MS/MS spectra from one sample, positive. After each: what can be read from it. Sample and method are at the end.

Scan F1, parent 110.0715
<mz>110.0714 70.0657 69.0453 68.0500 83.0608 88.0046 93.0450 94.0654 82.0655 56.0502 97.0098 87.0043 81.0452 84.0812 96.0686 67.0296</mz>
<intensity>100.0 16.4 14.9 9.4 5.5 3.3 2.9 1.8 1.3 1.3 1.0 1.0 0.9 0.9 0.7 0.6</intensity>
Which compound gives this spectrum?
Ion formula C5H8N3+; adduct and structure open. Elutes at 630 s.
Peaks: 110.0714 = C5H8N3+ precursor | 93.0450 = C5H5N2+ loss of NH3 | 83.0608 = C4H7N2+ loss of HCN | 81.0452 = C4H5N2+ loss of CH3N | 70.0657 = C4H8N+ loss of CN2 | 69.0453 = C3H5N2+ loss of C2H3N | 68.0500 = C4H6N+ loss of CH2N2 | 56.0502 = C3H6N+ loss of C2H2N2

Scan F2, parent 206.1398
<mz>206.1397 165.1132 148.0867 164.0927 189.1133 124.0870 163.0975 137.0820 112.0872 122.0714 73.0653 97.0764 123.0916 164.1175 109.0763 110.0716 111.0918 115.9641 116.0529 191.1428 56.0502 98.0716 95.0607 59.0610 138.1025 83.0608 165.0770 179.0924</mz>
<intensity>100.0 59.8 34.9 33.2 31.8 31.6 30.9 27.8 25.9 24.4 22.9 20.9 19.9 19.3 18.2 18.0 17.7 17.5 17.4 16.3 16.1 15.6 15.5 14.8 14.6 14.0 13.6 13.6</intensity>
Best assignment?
Ion formula C10H16N5+; adduct and structure open. Elutes at 604 s.
Peaks: 206.1397 = C10H16N5+ precursor | 189.1133 = C10H13N4+ loss of NH3 | 165.1132 = C8H13N4+ loss of C2H3N | 164.0927 = C7H10N5+ loss of C3H6 | 163.0975 = C8H11N4+ loss of C2H5N | 148.0867 = C8H10N3+ loss of C2H6N2 | 138.1025 = C7H12N3+ loss of C3H4N2 | 137.0820 = C6H9N4+ loss of C4H7N | 124.0870 = C6H10N3+ loss of C4H6N2 | 123.0916 = C7H11N2+ loss of C3H5N3 | 122.0714 = C6H8N3+ loss of C4H8N2 | 112.0872 = C5H10N3+ loss of C5H6N2 | 111.0918 = C6H11N2+ loss of C4H5N3 | 110.0716 = C5H8N3+ loss of C5H8N2 | 109.0763 = C6H9N2+ loss of C4H7N3 | 98.0716 = C4H8N3+ | 97.0764 = C5H9N2+ | 95.0607 = C5H7N2+ | 83.0608 = C4H7N2+ | 59.0610 = C2H7N2+ | 56.0502 = C3H6N+

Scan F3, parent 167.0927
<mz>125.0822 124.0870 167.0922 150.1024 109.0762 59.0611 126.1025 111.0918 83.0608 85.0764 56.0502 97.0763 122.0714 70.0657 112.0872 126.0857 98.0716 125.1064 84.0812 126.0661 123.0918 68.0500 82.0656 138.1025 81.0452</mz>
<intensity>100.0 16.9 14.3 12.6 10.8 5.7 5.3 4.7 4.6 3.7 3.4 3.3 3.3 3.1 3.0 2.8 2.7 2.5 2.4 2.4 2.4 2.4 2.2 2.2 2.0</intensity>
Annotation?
Likely formula C7H10N4O ([M+H]+, ion C7H11N4O+). Likely class: Organonitrogen compounds. Elutes at 606 s.
Peaks: 167.0922 = C7H11N4O+ precursor | 125.0822 = C5H9N4+ loss of C2H2O | 124.0870 = C6H10N3+ loss of HNCO | 111.0918 = C6H11N2+ loss of CN2O | 109.0762 = C6H9N2+ loss of CH2N2O | 83.0608 = C4H7N2+ loss of C3H4N2O | 59.0611 = C2H7N2+
Structure candidates for C7H10N4O [M+H]+, most likely first: CC(=O)Nc1nc(C)nc(C)n1 (in silico) 6% | CC(=O)Nc1nnc(C)c(C)n1 (in silico) 5% | N-[6-(methylamino)pyrimidin-4-yl]acetamide, CNc1cc(NC(C)=O)ncn1 4% | none of these 85%

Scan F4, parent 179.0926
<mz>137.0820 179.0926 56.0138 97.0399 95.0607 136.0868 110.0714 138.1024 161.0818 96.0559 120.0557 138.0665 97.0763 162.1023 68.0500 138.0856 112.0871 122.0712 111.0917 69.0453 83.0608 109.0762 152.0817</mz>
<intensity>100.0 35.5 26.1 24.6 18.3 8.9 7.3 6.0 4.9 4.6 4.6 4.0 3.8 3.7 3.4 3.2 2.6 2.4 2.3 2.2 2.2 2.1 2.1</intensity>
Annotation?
Ion formula C8H11N4O+; adduct and structure open. Elutes at 629 s.
Peaks: 179.0926 = C8H11N4O+ precursor | 161.0818 = C8H9N4+ loss of H2O | 137.0820 = C6H9N4+ loss of C2H2O | 136.0868 = C7H10N3+ loss of HNCO | 120.0557 = C6H6N3+ loss of C2H5NO | 110.0714 = C5H8N3+ loss of C3H3NO | 97.0399 = C4H5N2O+ loss of C4H6N2 | 96.0559 = C4H6N3+ loss of C4H5NO | 95.0607 = C5H7N2+ loss of C3H4N2O | 56.0138 = C2H2NO+

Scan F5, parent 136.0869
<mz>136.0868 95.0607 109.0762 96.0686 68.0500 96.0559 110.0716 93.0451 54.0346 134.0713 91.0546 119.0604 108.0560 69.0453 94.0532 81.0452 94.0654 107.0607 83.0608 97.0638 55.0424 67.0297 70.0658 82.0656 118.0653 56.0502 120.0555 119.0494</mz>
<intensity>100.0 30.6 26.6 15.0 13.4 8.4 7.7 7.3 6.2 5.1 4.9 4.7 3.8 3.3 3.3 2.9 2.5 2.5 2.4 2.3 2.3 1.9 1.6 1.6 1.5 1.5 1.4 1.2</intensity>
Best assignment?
Ion formula C7H10N3+; adduct and structure open. Elutes at 603 s.
Peaks: 136.0868 = C7H10N3+ precursor | 120.0555 = C6H6N3+ loss of CH4 | 119.0604 = C7H7N2+ loss of NH3 | 110.0716 = C5H8N3+ loss of C2H2 | 109.0762 = C6H9N2+ loss of HCN | 108.0560 = C5H6N3+ loss of C2H4 | 107.0607 = C6H7N2+ loss of CH3N | 96.0559 = C4H6N3+ loss of C3H4 | 95.0607 = C5H7N2+ loss of C2H3N | 94.0654 = C6H8N+ loss of CH2N2 | 94.0532 = C5H6N2+• | 93.0451 = C5H5N2+ loss of C2H5N | 83.0608 = C4H7N2+ loss of C3H3N | 82.0656 = C5H8N+ loss of C2H2N2 | 81.0452 = C4H5N2+ loss of C3H5N | 70.0658 = C4H8N+ loss of C3H2N2 | 69.0453 = C3H5N2+ loss of C4H5N | 68.0500 = C4H6N+ loss of C3H4N2 | 67.0297 = C3H3N2+ loss of C4H7N | 56.0502 = C3H6N+ loss of C4H4N2 | 54.0346 = C3H4N+ loss of C4H6N2

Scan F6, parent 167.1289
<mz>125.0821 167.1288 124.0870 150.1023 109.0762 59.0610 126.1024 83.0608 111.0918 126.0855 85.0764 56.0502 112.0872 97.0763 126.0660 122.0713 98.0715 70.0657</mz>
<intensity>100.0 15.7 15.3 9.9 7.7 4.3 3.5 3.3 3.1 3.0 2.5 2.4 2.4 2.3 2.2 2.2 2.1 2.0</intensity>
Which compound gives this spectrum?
Ion formula C8H15N4+; adduct and structure open. Elutes at 611 s.
Peaks: 167.1288 = C8H15N4+ precursor | 150.1023 = C8H12N3+ loss of NH3 | 125.0821 = C5H9N4+ loss of C3H6 | 124.0870 = C6H10N3+ loss of C2H5N | 109.0762 = C6H9N2+ loss of C2H6N2 | 59.0610 = C2H7N2+

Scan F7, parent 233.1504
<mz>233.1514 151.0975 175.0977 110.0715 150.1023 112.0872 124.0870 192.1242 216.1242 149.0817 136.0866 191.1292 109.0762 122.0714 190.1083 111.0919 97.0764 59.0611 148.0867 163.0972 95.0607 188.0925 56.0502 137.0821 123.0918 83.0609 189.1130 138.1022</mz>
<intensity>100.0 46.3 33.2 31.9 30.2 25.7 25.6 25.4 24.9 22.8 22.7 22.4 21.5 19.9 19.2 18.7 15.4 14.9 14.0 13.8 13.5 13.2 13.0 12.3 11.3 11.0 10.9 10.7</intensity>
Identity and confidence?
Ion formula C11H17N6+; adduct and structure open. This ion alone may not settle the call. Elutes at 620 s.
Peaks: 233.1514 = C11H17N6+ precursor | 216.1242 = C11H14N5+ loss of NH3 | 192.1242 = C9H14N5+ loss of C2H3N | 191.1292 = C10H15N4+ loss of CH2N2 | 190.1083 = C9H12N5+ loss of C2H5N | 189.1130 = C10H13N4+ loss of CH4N2 | 188.0925 = C9H10N5+ loss of C2H7N | 175.0977 = C9H11N4+ loss of C2H6N2 | 163.0972 = C8H11N4+ loss of C3H6N2 | 151.0975 = C7H11N4+ loss of C4H6N2 | 150.1023 = C8H12N3+ loss of C3H5N3 | 149.0817 = C7H9N4+ loss of C4H8N2 | 148.0867 = C8H10N3+ loss of C3H7N3 | 138.1022 = C7H12N3+ loss of C4H5N3 | 137.0821 = C6H9N4+ loss of C5H8N2 | 136.0866 = C7H10N3+ loss of C4H7N3 | 124.0870 = C6H10N3+ | 123.0918 = C7H11N2+ | 122.0714 = C6H8N3+ | 112.0872 = C5H10N3+ | 111.0919 = C6H11N2+ | 110.0715 = C5H8N3+ | 109.0762 = C6H9N2+ | 97.0764 = C5H9N2+ | 95.0607 = C5H7N2+ | 83.0609 = C4H7N2+ | 59.0611 = C2H7N2+ | 56.0502 = C3H6N+

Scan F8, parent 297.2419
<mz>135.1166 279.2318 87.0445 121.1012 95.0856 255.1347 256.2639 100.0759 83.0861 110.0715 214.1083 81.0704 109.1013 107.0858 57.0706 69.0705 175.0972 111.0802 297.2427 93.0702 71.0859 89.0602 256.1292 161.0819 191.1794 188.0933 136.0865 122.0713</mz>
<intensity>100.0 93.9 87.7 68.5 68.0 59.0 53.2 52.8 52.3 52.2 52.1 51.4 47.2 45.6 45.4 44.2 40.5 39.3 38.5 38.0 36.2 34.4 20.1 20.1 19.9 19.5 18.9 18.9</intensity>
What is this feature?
Ion formula C18H33O3+; adduct and structure open. Elutes at 611 s.
Peaks: 297.2427 = C18H33O3+ precursor | 279.2318 = C18H31O2+ loss of H2O | 191.1794 = C14H23+ | 135.1166 = C10H15+ | 121.1012 = C9H13+ | 111.0802 = C7H11O+ | 109.1013 = C8H13+ | 107.0858 = C8H11+ | 95.0856 = C7H11+ | 93.0702 = C7H9+ | 87.0445 = C4H7O2+ | 83.0861 = C6H11+ | 81.0704 = C6H9+ | 71.0859 = C5H11+ | 69.0705 = C5H9+ | 57.0706 = C4H9+

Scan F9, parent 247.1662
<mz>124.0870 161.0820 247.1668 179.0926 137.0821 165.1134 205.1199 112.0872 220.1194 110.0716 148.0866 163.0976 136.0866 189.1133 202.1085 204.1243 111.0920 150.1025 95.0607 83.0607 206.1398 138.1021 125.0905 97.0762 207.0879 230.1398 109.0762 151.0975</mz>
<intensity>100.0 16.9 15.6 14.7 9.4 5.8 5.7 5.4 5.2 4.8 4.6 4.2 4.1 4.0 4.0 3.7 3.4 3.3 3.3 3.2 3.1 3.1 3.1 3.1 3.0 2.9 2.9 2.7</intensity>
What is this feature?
Ion formula C12H19N6+; adduct and structure open. Elutes at 620 s.
Peaks: 247.1668 = C12H19N6+ precursor | 205.1199 = C9H13N6+ loss of C3H6 | 202.1085 = C10H12N5+ loss of C2H7N | 189.1133 = C10H13N4+ loss of C2H6N2 | 165.1134 = C8H13N4+ loss of C4H6N2 | 163.0976 = C8H11N4+ loss of C4H8N2 | 161.0820 = C8H9N4+ loss of C4H10N2 | 148.0866 = C8H10N3+ loss of C4H9N3 | 137.0821 = C6H9N4+ | 136.0866 = C7H10N3+ | 124.0870 = C6H10N3+ | 112.0872 = C5H10N3+ | 110.0716 = C5H8N3+

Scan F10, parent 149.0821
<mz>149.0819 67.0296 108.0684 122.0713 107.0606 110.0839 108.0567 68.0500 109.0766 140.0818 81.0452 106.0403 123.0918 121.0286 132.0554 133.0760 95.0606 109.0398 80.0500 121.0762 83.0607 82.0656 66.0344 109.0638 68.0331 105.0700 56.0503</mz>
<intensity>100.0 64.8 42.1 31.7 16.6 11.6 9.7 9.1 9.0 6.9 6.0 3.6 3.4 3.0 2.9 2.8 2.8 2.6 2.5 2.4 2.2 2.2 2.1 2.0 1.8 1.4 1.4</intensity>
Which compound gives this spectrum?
Ion formula C7H9N4+; adduct and structure open. Elutes at 629 s.
Peaks: 149.0819 = C7H9N4+ precursor | 132.0554 = C7H6N3+ loss of NH3 | 122.0713 = C6H8N3+ loss of HCN | 109.0766 = C6H9N2+ loss of CN2 | 108.0684 = C6H8N2+• | 108.0567 = C5H6N3+ loss of C2H3N | 107.0606 = C6H7N2+ loss of CH2N2 | 106.0403 = C5H4N3+ loss of C2H5N | 95.0606 = C5H7N2+ loss of C2H2N2 | 81.0452 = C4H5N2+ loss of C3H4N2 | 68.0500 = C4H6N+ loss of C3H3N3 | 67.0296 = C3H3N2+ loss of C4H6N2

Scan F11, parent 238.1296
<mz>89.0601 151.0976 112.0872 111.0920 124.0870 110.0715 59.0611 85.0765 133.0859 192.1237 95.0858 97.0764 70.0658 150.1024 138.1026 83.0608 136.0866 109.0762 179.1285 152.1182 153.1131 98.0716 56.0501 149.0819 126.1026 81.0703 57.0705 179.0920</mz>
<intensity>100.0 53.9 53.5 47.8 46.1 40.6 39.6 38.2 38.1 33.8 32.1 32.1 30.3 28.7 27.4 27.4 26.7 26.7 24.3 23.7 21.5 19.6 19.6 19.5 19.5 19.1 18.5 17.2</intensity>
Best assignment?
Ion formula C10H16N5O2+; adduct and structure open. This ion alone may not settle the call. Elutes at 606 s.
Peaks: 179.1285 = C9H15N4+ loss of CHNO2 | 153.1131 = C7H13N4+ loss of C3H3NO2 | 152.1182 = C8H14N3+ loss of C2H2N2O2 | 151.0976 = C7H11N4+ loss of C3H5NO2 | 150.1024 = C8H12N3+ loss of C2H4N2O2 | 149.0819 = C7H9N4+ loss of C3H7NO2 | 138.1026 = C7H12N3+ | 136.0866 = C7H10N3+ | 126.1026 = C6H12N3+ | 124.0870 = C6H10N3+ | 112.0872 = C5H10N3+ | 111.0920 = C6H11N2+ | 110.0715 = C5H8N3+ | 109.0762 = C6H9N2+ | 98.0716 = C4H8N3+ | 97.0764 = C5H9N2+ | 95.0858 = C7H11+ | 85.0765 = C4H9N2+ | 83.0608 = C4H7N2+ | 81.0703 = C6H9+ | 70.0658 = C4H8N+ | 59.0611 = C2H7N2+ | 57.0705 = C4H9+ | 56.0501 = C3H6N+

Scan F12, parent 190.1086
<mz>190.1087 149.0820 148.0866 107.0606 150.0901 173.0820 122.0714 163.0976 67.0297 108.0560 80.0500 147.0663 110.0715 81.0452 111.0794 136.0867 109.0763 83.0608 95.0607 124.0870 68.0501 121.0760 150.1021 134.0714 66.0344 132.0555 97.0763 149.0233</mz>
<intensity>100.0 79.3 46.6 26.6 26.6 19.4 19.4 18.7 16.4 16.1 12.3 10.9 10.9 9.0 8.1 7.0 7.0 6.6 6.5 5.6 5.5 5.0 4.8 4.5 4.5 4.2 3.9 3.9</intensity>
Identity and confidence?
Ion formula C9H12N5+; adduct and structure open. Elutes at 603 s.
Peaks: 190.1087 = C9H12N5+ precursor | 173.0820 = C9H9N4+ loss of NH3 | 163.0976 = C8H11N4+ loss of HCN | 150.1021 = C8H12N3+ loss of CN2 | 150.0901 = C7H10N4+• | 149.0820 = C7H9N4+ loss of C2H3N | 148.0866 = C8H10N3+ loss of CH2N2 | 147.0663 = C7H7N4+ loss of C2H5N | 136.0867 = C7H10N3+ loss of C2H2N2 | 134.0714 = C7H8N3+ loss of C2H4N2 | 132.0555 = C7H6N3+ loss of C2H6N2 | 124.0870 = C6H10N3+ loss of C3H2N2 | 122.0714 = C6H8N3+ loss of C3H4N2 | 121.0760 = C7H9N2+ loss of C2H3N3 | 110.0715 = C5H8N3+ loss of C4H4N2 | 109.0763 = C6H9N2+ loss of C3H3N3 | 108.0560 = C5H6N3+ loss of C4H6N2 | 107.0606 = C6H7N2+ loss of C3H5N3 | 97.0763 = C5H9N2+ loss of C4H3N3 | 95.0607 = C5H7N2+ loss of C4H5N3 | 83.0608 = C4H7N2+ | 81.0452 = C4H5N2+ | 80.0500 = C5H6N+ | 68.0501 = C4H6N+ | 67.0297 = C3H3N2+ | 66.0344 = C4H4N+

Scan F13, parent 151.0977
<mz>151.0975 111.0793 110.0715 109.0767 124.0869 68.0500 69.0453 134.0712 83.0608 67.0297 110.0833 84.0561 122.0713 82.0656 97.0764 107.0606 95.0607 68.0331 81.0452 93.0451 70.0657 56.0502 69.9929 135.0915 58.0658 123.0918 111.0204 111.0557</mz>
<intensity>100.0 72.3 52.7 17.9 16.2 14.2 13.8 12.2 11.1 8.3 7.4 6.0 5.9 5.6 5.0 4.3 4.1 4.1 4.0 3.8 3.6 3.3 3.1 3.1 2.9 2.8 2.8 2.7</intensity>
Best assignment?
Ion formula C7H11N4+; adduct and structure open. Elutes at 629 s.
Peaks: 151.0975 = C7H11N4+ precursor | 134.0712 = C7H8N3+ loss of NH3 | 124.0869 = C6H10N3+ loss of HCN | 122.0713 = C6H8N3+ loss of CH3N | 110.0715 = C5H8N3+ loss of C2H3N | 109.0767 = C6H9N2+ loss of CH2N2 | 107.0606 = C6H7N2+ loss of CH4N2 | 97.0764 = C5H9N2+ loss of C2H2N2 | 95.0607 = C5H7N2+ loss of C2H4N2 | 93.0451 = C5H5N2+ loss of C2H6N2 | 84.0561 = C3H6N3+ loss of C4H5N | 83.0608 = C4H7N2+ loss of C3H4N2 | 82.0656 = C5H8N+ loss of C2H3N3 | 81.0452 = C4H5N2+ loss of C3H6N2 | 70.0657 = C4H8N+ loss of C3H3N3 | 69.0453 = C3H5N2+ loss of C4H6N2 | 68.0500 = C4H6N+ loss of C3H5N3 | 67.0297 = C3H3N2+ loss of C4H8N2 | 56.0502 = C3H6N+ loss of C4H5N3

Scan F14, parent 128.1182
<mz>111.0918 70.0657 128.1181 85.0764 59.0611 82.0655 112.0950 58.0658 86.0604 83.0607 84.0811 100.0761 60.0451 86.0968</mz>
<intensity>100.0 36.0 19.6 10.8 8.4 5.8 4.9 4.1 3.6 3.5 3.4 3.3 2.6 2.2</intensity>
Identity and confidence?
Ion formula C6H14N3+; adduct and structure open. Elutes at 604 s.
Peaks: 128.1181 = C6H14N3+ precursor | 111.0918 = C6H11N2+ loss of NH3 | 85.0764 = C4H9N2+ loss of C2H5N | 82.0655 = C5H8N+ loss of CH6N2 | 70.0657 = C4H8N+ loss of C2H6N2 | 59.0611 = C2H7N2+ loss of C4H7N | 58.0658 = C3H8N+ loss of C3H6N2
Structure candidates for C6H13N3 [M+H]+, most likely first: 2-(2-methyl-4,5-dihydroimidazol-1-yl)ethanamine, CC1=NCCN1CCN 10% | none of these 90%

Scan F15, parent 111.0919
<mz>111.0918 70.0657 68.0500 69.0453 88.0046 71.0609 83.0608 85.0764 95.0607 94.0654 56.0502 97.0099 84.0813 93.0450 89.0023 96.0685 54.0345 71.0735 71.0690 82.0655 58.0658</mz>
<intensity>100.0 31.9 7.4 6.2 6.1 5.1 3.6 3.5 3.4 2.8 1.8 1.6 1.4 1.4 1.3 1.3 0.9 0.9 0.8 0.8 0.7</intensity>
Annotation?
Ion formula C6H11N2+; adduct and structure open. Elutes at 624 s.
Peaks: 111.0918 = C6H11N2+ precursor | 95.0607 = C5H7N2+ loss of CH4 | 94.0654 = C6H8N+ loss of NH3 | 85.0764 = C4H9N2+ loss of C2H2 | 84.0813 = C5H10N+ loss of HCN | 83.0608 = C4H7N2+ loss of C2H4 | 71.0609 = C3H7N2+ loss of C3H4 | 70.0657 = C4H8N+ loss of C2H3N | 69.0453 = C3H5N2+ loss of C3H6 | 68.0500 = C4H6N+ loss of C2H5N | 56.0502 = C3H6N+ loss of C3H5N

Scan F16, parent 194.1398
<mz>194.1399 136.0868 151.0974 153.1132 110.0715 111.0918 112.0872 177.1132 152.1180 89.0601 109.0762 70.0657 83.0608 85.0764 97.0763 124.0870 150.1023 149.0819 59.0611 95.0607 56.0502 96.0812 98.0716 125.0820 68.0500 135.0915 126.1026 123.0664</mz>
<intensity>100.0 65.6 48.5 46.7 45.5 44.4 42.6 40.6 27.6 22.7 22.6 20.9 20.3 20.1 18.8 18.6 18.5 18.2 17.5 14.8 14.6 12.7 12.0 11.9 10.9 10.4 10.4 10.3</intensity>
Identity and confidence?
Ion formula C9H16N5+; adduct and structure open. Elutes at 610 s.
Peaks: 194.1399 = C9H16N5+ precursor | 153.1132 = C7H13N4+ loss of C2H3N | 152.1180 = C8H14N3+ loss of CH2N2 | 151.0974 = C7H11N4+ loss of C2H5N | 150.1023 = C8H12N3+ loss of CH4N2 | 149.0819 = C7H9N4+ loss of C2H7N | 136.0868 = C7H10N3+ loss of C2H6N2 | 135.0915 = C8H11N2+ loss of CH5N3 | 126.1026 = C6H12N3+ loss of C3H4N2 | 125.0820 = C5H9N4+ loss of C4H7N | 124.0870 = C6H10N3+ loss of C3H6N2 | 123.0664 = C5H7N4+ loss of C4H9N | 112.0872 = C5H10N3+ loss of C4H6N2 | 111.0918 = C6H11N2+ loss of C3H5N3 | 110.0715 = C5H8N3+ loss of C4H8N2 | 109.0762 = C6H9N2+ loss of C3H7N3 | 98.0716 = C4H8N3+ loss of C5H8N2 | 97.0763 = C5H9N2+ loss of C4H7N3 | 96.0812 = C6H10N+ loss of C3H6N4 | 95.0607 = C5H7N2+ loss of C4H9N3 | 85.0764 = C4H9N2+ | 83.0608 = C4H7N2+ | 70.0657 = C4H8N+ | 68.0500 = C4H6N+ | 59.0611 = C2H7N2+ | 56.0502 = C3H6N+

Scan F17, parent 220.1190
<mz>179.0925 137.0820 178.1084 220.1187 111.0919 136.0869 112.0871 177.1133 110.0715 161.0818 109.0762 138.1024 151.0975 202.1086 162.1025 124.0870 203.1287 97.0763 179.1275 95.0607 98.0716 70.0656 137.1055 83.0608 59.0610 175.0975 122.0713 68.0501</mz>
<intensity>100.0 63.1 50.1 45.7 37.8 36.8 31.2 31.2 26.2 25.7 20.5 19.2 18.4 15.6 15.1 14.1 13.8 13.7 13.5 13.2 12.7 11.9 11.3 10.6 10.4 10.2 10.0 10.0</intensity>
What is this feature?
Ion formula probably C10H14N5O+. Elutes at 608 s.
Peaks: 220.1187 = C10H14N5O+ precursor | 202.1086 = C10H12N5+ loss of H2O | 179.0925 = C8H11N4O+ loss of C2H3N | 178.1084 = C8H12N5+ loss of C2H2O | 175.0975 = C9H11N4+ loss of CH3NO | 162.1025 = C9H12N3+ loss of CH2N2O | 161.0818 = C8H9N4+ loss of C2H5NO | 151.0975 = C7H11N4+ loss of C3H3NO | 138.1024 = C7H12N3+ loss of C3H2N2O | 137.0820 = C6H9N4+ loss of C4H5NO | 136.0869 = C7H10N3+ loss of C3H4N2O | 124.0870 = C6H10N3+ loss of C4H4N2O | 122.0713 = C6H8N3+ loss of C4H6N2O | 112.0871 = C5H10N3+ | 111.0919 = C6H11N2+ | 110.0715 = C5H8N3+ | 109.0762 = C6H9N2+ | 98.0716 = C4H8N3+ | 97.0763 = C5H9N2+ | 95.0607 = C5H7N2+ | 83.0608 = C4H7N2+ | 70.0656 = C4H8N+ | 68.0501 = C4H6N+ | 59.0610 = C2H7N2+

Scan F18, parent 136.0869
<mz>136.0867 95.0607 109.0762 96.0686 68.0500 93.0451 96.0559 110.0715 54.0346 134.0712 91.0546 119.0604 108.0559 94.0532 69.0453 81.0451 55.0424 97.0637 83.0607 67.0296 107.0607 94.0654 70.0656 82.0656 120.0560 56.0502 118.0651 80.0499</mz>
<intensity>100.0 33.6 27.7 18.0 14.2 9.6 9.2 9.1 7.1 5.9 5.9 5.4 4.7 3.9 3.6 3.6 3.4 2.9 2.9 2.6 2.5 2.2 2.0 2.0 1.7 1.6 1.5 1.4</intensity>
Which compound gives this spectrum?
Ion formula C7H10N3+; adduct and structure open. Elutes at 624 s.
Peaks: 136.0867 = C7H10N3+ precursor | 120.0560 = C6H6N3+ loss of CH4 | 119.0604 = C7H7N2+ loss of NH3 | 110.0715 = C5H8N3+ loss of C2H2 | 109.0762 = C6H9N2+ loss of HCN | 108.0559 = C5H6N3+ loss of C2H4 | 107.0607 = C6H7N2+ loss of CH3N | 96.0559 = C4H6N3+ loss of C3H4 | 95.0607 = C5H7N2+ loss of C2H3N | 94.0654 = C6H8N+ loss of CH2N2 | 94.0532 = C5H6N2+• | 93.0451 = C5H5N2+ loss of C2H5N | 83.0607 = C4H7N2+ loss of C3H3N | 82.0656 = C5H8N+ loss of C2H2N2 | 81.0451 = C4H5N2+ loss of C3H5N | 80.0499 = C5H6N+ loss of C2H4N2 | 70.0656 = C4H8N+ loss of C3H2N2 | 69.0453 = C3H5N2+ loss of C4H5N | 68.0500 = C4H6N+ loss of C3H4N2 | 67.0296 = C3H3N2+ loss of C4H7N | 56.0502 = C3H6N+ loss of C4H4N2 | 54.0346 = C3H4N+ loss of C4H6N2

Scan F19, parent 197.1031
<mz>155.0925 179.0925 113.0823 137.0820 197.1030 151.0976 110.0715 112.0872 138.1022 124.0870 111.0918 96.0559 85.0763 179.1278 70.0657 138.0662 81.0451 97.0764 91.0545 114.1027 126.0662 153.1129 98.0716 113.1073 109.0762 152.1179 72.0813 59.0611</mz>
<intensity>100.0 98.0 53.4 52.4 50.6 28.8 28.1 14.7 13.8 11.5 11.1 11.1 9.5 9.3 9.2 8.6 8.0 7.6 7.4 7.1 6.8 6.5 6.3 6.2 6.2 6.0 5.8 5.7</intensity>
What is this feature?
Ion formula C8H13N4O2+; adduct and structure open. Elutes at 628 s.
Peaks: 197.1030 = C8H13N4O2+ precursor | 179.0925 = C8H11N4O+ loss of H2O | 155.0925 = C6H11N4O+ loss of C2H2O | 153.1129 = C7H13N4+ loss of CO2 | 151.0976 = C7H11N4+ loss of CH2O2 | 138.1022 = C7H12N3+ loss of CHNO2 | 138.0662 = C6H8N3O+ loss of C2H5NO | 137.0820 = C6H9N4+ loss of C2H4O2 | 126.0662 = C5H8N3O+ loss of C3H5NO | 124.0870 = C6H10N3+ loss of C2H3NO2 | 114.1027 = C5H12N3+ loss of C3HNO2 | 113.1073 = C6H13N2+ loss of C2N2O2 | 113.0823 = C4H9N4+ loss of C4H4O2 | 112.0872 = C5H10N3+ loss of C3H3NO2 | 111.0918 = C6H11N2+ loss of C2H2N2O2 | 110.0715 = C5H8N3+ loss of C3H5NO2 | 109.0762 = C6H9N2+ loss of C2H4N2O2 | 98.0716 = C4H8N3+ loss of C4H5NO2 | 97.0764 = C5H9N2+ | 96.0559 = C4H6N3+ | 85.0763 = C4H9N2+ | 81.0451 = C4H5N2+ | 72.0813 = C4H10N+ | 70.0657 = C4H8N+ | 59.0611 = C2H7N2+

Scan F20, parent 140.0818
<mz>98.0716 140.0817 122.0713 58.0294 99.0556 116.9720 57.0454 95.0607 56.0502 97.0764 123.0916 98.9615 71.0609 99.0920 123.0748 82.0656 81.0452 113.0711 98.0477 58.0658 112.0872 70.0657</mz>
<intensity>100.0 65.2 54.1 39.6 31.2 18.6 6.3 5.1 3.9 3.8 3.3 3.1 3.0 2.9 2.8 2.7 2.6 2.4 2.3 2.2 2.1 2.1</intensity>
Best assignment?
Ion formula C6H10N3O+; adduct and structure open. Elutes at 619 s.
Peaks: 140.0817 = C6H10N3O+ precursor | 122.0713 = C6H8N3+ loss of H2O | 99.0556 = C4H7N2O+ loss of C2H3N | 98.0716 = C4H8N3+ loss of C2H2O | 95.0607 = C5H7N2+ loss of CH3NO | 58.0294 = C2H4NO+ loss of C4H6N2 | 57.0454 = C2H5N2+ loss of C4H5NO

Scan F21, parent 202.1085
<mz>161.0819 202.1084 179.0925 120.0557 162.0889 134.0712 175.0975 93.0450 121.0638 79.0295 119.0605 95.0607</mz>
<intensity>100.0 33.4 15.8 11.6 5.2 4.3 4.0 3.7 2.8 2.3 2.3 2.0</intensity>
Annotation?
Ion formula C10H12N5+; adduct and structure open. Elutes at 627 s.
Peaks: 202.1084 = C10H12N5+ precursor | 161.0819 = C8H9N4+ loss of C2H3N | 134.0712 = C7H8N3+ loss of C3H4N2 | 120.0557 = C6H6N3+ loss of C4H6N2

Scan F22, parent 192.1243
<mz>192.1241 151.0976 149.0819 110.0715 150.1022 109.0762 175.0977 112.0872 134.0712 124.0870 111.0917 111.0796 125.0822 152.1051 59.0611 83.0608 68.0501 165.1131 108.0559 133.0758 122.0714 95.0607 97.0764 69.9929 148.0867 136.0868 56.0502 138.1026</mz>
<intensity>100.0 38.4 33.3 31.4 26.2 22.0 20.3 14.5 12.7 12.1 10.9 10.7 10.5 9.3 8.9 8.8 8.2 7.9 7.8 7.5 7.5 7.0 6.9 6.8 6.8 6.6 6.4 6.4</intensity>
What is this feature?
Ion formula C9H14N5+; adduct and structure open. Elutes at 597 s.
Peaks: 192.1241 = C9H14N5+ precursor | 175.0977 = C9H11N4+ loss of NH3 | 165.1131 = C8H13N4+ loss of HCN | 152.1051 = C7H12N4+• | 151.0976 = C7H11N4+ loss of C2H3N | 150.1022 = C8H12N3+ loss of CH2N2 | 149.0819 = C7H9N4+ loss of C2H5N | 148.0867 = C8H10N3+ loss of CH4N2 | 138.1026 = C7H12N3+ loss of C2H2N2 | 136.0868 = C7H10N3+ loss of C2H4N2 | 134.0712 = C7H8N3+ loss of C2H6N2 | 133.0758 = C8H9N2+ loss of CH5N3 | 125.0822 = C5H9N4+ loss of C4H5N | 124.0870 = C6H10N3+ loss of C3H4N2 | 122.0714 = C6H8N3+ loss of C3H6N2 | 112.0872 = C5H10N3+ loss of C4H4N2 | 111.0917 = C6H11N2+ loss of C3H3N3 | 110.0715 = C5H8N3+ loss of C4H6N2 | 109.0762 = C6H9N2+ loss of C3H5N3 | 108.0559 = C5H6N3+ loss of C4H8N2 | 97.0764 = C5H9N2+ loss of C4H5N3 | 95.0607 = C5H7N2+ loss of C4H7N3 | 83.0608 = C4H7N2+ | 68.0501 = C4H6N+ | 59.0611 = C2H7N2+ | 56.0502 = C3H6N+

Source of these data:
MS platform: Q Exactive
Run details: run type: standard; method: C18 positive ESI Q Exactive Plus
Project: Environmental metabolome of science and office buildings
